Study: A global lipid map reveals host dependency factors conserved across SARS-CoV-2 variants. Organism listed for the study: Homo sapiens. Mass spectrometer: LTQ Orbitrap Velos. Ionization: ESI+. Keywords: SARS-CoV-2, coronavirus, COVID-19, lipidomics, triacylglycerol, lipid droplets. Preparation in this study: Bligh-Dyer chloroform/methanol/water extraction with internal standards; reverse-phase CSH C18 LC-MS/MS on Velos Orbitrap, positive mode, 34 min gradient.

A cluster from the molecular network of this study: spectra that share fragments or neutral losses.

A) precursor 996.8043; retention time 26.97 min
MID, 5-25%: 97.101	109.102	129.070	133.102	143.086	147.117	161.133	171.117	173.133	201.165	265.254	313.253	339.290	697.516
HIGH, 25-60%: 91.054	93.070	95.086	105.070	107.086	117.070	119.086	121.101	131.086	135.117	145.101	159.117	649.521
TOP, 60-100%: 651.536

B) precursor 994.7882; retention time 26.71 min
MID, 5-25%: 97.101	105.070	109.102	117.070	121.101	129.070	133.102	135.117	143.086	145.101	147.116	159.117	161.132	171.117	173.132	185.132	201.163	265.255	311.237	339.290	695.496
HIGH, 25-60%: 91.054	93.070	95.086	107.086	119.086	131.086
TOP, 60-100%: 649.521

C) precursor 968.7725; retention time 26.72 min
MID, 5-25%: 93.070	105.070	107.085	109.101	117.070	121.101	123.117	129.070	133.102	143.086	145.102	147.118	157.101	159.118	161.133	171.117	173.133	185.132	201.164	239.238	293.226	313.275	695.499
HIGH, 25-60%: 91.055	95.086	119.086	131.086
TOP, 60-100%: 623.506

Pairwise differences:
A - B: 2.016 (+H2)
B - C: 26.016 (+C2H2)

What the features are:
B: Best ion formula, uncertain: C65H104NO6+.
A: Main product ions: 651.536 C43H71O4+, 131.086 C10H11+, 121.101 C9H13+, 95.086 C7H11+. Best ion formula, uncertain: C65H106NO6+.
C: Peaks explained: 623.506 C41H67O4+, 131.086 C10H11+, 119.086 C9H11+, 95.086 C7H11+. C63H98O6, seen as [M+NH4]+: TG 60:12.
